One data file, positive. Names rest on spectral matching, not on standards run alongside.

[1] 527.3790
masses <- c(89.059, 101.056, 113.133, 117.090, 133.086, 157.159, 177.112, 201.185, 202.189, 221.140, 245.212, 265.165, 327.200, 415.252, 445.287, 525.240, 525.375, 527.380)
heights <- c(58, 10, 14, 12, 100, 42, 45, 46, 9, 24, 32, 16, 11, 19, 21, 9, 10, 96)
ann <- c("C4H9O2+", NA, "C8H17+", "C6H13O2+", "C6H13O3+", "C10H21O+", "C8H17O4+", "C12H25O2+", NA, "C10H21O5+", "C14H29O3+", "C12H25O6+", "C14H31O8+", "C18H39O10+", NA, NA, NA, NA)
Assignment: Ion C26H55O10+, likely [M+H]+ of C26H54O10; structure open. (p = 0.95). Retention time: 334 s.
Structure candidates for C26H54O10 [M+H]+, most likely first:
- CCCCCCCCOCCOCCOCCOCCOCCOCCOCCOCCOCCO (15%)
- something else (85%)

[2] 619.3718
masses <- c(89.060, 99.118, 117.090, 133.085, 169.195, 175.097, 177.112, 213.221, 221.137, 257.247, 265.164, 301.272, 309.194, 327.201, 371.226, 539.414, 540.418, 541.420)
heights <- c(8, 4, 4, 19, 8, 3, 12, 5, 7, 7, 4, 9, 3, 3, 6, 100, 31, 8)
ann <- c("C4H9O2+", "C7H15+", NA, "C6H13O3+", "C12H25+", NA, "C8H17O4+", "C14H29O+", NA, "C16H33O2+", "C12H25O6+", NA, NA, NA, "C16H35O9+", "C28H59O9+ (SO3 lost)", NA, NA)
Assignment: Ion C28H59O12S+, likely [M+H]+ of C28H58O12S; structure open. (p = 0.92). Retention time: 341 s.
Structure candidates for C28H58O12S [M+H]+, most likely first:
- CCCCCCCCCCCCOCCOCCOCCOCCOCCOCCOCCOCCOS(=O)(=O)O (47%)
- something else (53%)

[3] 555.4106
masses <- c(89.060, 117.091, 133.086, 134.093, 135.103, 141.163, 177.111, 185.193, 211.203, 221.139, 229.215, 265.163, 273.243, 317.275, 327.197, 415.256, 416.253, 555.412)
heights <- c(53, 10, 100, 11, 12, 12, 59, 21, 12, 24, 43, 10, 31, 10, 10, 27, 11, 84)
ann <- c("C4H9O2+", "C6H13O2+", "C6H13O3+", NA, NA, "C10H21+", "C8H17O4+", NA, NA, "C10H21O5+", "C14H29O2+", "C12H25O6+", "C16H33O3+", NA, NA, "C18H39O10+", NA, "C28H59O10+ (precursor)")
Assignment: Ion C28H59O10+, likely [M+H]+ of C28H58O10; structure open. (p = 0.94). Retention time: 378 s.
Structure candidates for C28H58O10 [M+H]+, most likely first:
- CCCCCCCCCCOCCOCCOCCOCCOCCOCCOCCOCCOCCO (27%)
- something else (73%)

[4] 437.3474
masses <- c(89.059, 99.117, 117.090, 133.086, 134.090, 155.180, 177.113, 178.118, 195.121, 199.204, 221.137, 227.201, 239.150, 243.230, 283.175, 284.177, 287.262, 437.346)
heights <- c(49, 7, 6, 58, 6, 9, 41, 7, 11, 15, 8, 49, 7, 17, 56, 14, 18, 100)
ann <- c("C4H9O2+", "C7H15+", "C6H13O2+", "C6H13O3+", NA, "C11H23+", "C8H17O4+", NA, NA, NA, NA, "C14H27O2+", "C10H23O6+", NA, "C12H27O7+", NA, NA, "C23H49O7+ (precursor)")
Assignment: Ion C23H49O7+, likely [M+H]+ of C23H48O7; structure open. (p = 0.91). Retention time: 397 s.
Structure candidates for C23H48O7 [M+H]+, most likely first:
- CCCCCCCCCCCOCCOCCOCCOCCOCCOCCO (40%)
- something else (60%)

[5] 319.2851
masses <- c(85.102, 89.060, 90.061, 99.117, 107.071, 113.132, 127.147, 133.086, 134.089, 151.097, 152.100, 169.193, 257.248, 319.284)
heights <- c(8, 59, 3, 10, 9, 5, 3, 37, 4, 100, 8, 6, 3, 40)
ann <- c("C6H13+", NA, NA, "C7H15+", NA, "C8H17+", NA, NA, NA, "C6H15O4+", NA, NA, NA, "C18H39O4+ (precursor)")
Assignment: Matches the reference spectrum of Triethylene Glycol Monododecyl Ether. Formula C18H38O4, ion [M+H]+, structure CCCCCCCCCCCCOCCOCCOCCO. Chain, branch and double-bond positions are not determined. Retention time: 421 s.

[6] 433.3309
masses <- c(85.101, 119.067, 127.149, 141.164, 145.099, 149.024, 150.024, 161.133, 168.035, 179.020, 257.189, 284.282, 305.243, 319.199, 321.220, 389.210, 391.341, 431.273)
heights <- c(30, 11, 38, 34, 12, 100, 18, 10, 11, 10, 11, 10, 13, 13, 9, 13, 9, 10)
ann <- c("C6H13+", NA, "C9H19+", "C10H21+", NA, "C8H5O3+", NA, "C12H17+", NA, NA, "C18H25O+", NA, NA, NA, NA, NA, NA, NA)
Assignment: Ion formula C27H45O4+; adduct and structure open. (p = 0.98). Retention time: 556 s.

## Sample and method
Listed for the study as a whole: Homo sapiens, environmental samples
Instrument: maXis
Study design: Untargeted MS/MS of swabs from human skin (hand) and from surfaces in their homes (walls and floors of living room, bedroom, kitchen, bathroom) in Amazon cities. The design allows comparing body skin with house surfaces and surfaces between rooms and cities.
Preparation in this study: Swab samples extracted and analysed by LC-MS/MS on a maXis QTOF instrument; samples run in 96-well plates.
Run details: material: house wall surface
Project: Amazon skin and environmental samples
